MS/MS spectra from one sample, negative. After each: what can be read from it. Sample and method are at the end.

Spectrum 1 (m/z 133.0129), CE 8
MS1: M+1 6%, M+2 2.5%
ions = [(114.9640, 25), (115.0025, 100, "C4H3O4- (H2O lost)"), (115.9923, 5), (116.9920, 12), (133.0133, 48, "C4H5O5- precursor")]
-> Ion C4H5O5-, likely [M-H]- of C4H6O5; structure open. (p = 0.92). Retention time: 643 s.
Possible structures for C4H6O5 [M-H]- (probability): Malic acid, O=C(O)CC(O)C(=O)O: 32%; 2,4,4-trihydroxybut-3-enoic acid, O=C(O)C(O)C=C(O)O: 8%; 3-hydroperoxy-4-oxobutanoic acid, O=CC(CC(=O)O)OO: 3%; other: 57%

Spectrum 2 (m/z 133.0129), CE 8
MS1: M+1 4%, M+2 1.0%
ions = [(115.0031, 100, "C4H3O4- (H2O lost)"), (116.0074, 25)]
-> Ion C4H5O5-, likely [M-H]- of C4H6O5; structure open. (p = 0.92). Retention time: 791 s.
Possible structures for C4H6O5 [M-H]- (probability): Malic acid, O=C(O)CC(O)C(=O)O: 29%; other: 71%

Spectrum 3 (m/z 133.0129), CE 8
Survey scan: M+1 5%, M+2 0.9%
ions = [(100.9290, 4), (115.0027, 100, "C4H3O4- (H2O lost)"), (115.0268, 4), (115.9886, 9), (133.0116, 36)]
-> Ion C4H5O5-, likely [M-H]- of C4H6O5; structure open. (p = 0.94). Retention time: 929 s.
Possible structures for C4H6O5 [M-H]- (probability): Malic acid, O=C(O)CC(O)C(=O)O: 32%; 2,4,4-trihydroxybut-3-enoic acid, O=C(O)C(O)C=C(O)O: 7%; other: 61%

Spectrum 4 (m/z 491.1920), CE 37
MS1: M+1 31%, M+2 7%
ions = [(116.0356, 74), (117.0339, 4, "C8H5O-"), (159.0906, 7, "C10H11N2-"), (183.0887, 8), (201.0735, 4), (201.0981, 14, "C7H13N4O3-"), (203.0804, 100, "C11H11N2O2-"), (204.0796, 12, "C15H10N-"), (245.0918, 67, "C13H13N2O3-"), (246.0951, 15)]
-> The ion is C26H27N4O6-. Likely class: Carboxylic acids and derivatives. Another ion of the same compound would help confirm this. (p = 0.96). Retention time: 970 s.

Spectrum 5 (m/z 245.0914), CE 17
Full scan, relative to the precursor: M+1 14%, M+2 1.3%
ions = [(116.0434, 44), (130.0653, 12, "C9H8N- (C4H5NO3 lost)"), (142.0347, 12), (142.0649, 16, "C10H8N- (C3H5NO3 lost)"), (159.0847, 10), (201.1006, 9, "C12H13N2O- (CO2 lost)"), (203.0432, 21), (203.0812, 100, "C11H11N2O2- (C2H2O lost)"), (204.0836, 17), (205.0890, 14)]
-> The ion is C13H13N2O3-. Likely class: Carboxylic acids and derivatives. (p = 0.97). Retention time: 982 s.

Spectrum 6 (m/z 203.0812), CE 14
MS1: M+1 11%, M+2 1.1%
ions = [(116.0371, 59, "C7H4N2-•"), (116.0498, 100, "C8H6N- (C3H5NO2 lost)"), (117.0523, 40), (117.0665, 7), (134.0263, 26), (142.0572, 32), (142.0680, 17), (143.0450, 13), (178.9758, 6), (203.0806, 32, "C11H11N2O2- precursor")]
-> Ion C11H11N2O2-, likely [M-H]- of C11H12N2O2; structure open. (p = 0.98). Retention time: 991 s.
Possible structures for C11H12N2O2 [M-H]- (probability): Tryptophan, NC(Cc1c[nH]c2ccccc12)C(=O)O: 45%; other: 55%

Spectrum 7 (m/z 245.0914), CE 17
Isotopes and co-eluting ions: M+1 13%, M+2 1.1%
ions = [(116.0124, 18), (116.0326, 53), (116.0481, 37), (130.0672, 16), (142.0660, 30, "C10H8N- (C3H5NO3 lost)"), (159.0917, 12, "C10H11N2- (C3H2O3 lost)"), (186.0552, 14, "C11H8NO2- (C2H5NO lost)"), (203.0814, 100, "C11H11N2O2- (C2H2O lost)"), (204.0636, 16), (205.0804, 12)]
-> The ion is C13H13N2O3-. Likely class: Carboxylic acids and derivatives. (p = 0.99). Retention time: 1011 s.

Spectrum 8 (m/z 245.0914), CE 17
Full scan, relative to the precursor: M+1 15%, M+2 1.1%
ions = [(116.0171, 12), (116.0397, 47), (116.0497, 100, "C8H6N- (C5H7NO3 lost)"), (117.0482, 13), (130.0672, 25), (154.9097, 26), (201.1022, 17, "C12H13N2O- (CO2 lost)"), (203.0802, 68, "C11H11N2O2- (C2H2O lost)"), (204.0882, 14, "C11H12N2O2-•"), (245.0927, 20, "C13H13N2O3- precursor")]
-> The ion is C13H13N2O3-. Likely class: Carboxylic acids and derivatives. (p = 0.99). Retention time: 1035 s.

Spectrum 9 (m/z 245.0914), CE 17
ions = [(116.0150, 17), (116.0343, 38, "C4H6NO3- (C9H7N lost)"), (132.8670, 12), (158.9096, 26), (179.9973, 13), (182.9399, 11), (201.0781, 11, "C12H11NO2-•"), (202.0681, 11), (203.0811, 100, "C11H11N2O2- (C2H2O lost)"), (204.0850, 28)]
-> The ion is C13H13N2O3-. (p = 0.98). Retention time: 1059 s.

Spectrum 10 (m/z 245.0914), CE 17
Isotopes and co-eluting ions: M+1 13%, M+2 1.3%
ions = [(116.0151, 29), (116.0343, 71, "C4H6NO3- (C9H7N lost)"), (116.0498, 37, "C8H6N- (C5H7NO3 lost)"), (142.0661, 23), (159.0836, 16), (174.9507, 14), (198.9977, 15), (203.0498, 32), (203.0819, 100, "C11H11N2O2- (C2H2O lost)"), (245.0931, 16, "C13H13N2O3- precursor")]
-> The ion is C13H13N2O3-. Likely class: Carboxylic acids and derivatives. (p = 1.00). Retention time: 1151 s.

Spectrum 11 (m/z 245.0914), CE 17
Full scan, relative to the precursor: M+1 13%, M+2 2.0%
ions = [(116.0367, 35, "C7H4N2-•"), (116.0469, 39), (117.0467, 17), (142.0391, 12), (142.0636, 26), (160.0914, 12), (201.0941, 13), (203.0808, 100, "C11H11N2O2- (C2H2O lost)"), (204.0840, 15), (229.8234, 12)]
-> The ion is C13H13N2O3-. Likely class: Carboxylic acids and derivatives. (p = 1.00). Retention time: 1197 s.

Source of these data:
Organism: Homo sapiens
Acquired on: Agilent 6550 QTOF
Study design: Case-control metabolomics of follicular fluid from women undergoing IVF, comparing women with unexplained infertility to controls whose male partners had abnormal semen parameters. Samples were analysed by HILIC and reversed-phase LC-MS/MS in positive and negative modes.
Sample metadata: method: HILIC negative mode; material: follicular fluid; fertility status: Control; sample source: Follicular fluid
Study: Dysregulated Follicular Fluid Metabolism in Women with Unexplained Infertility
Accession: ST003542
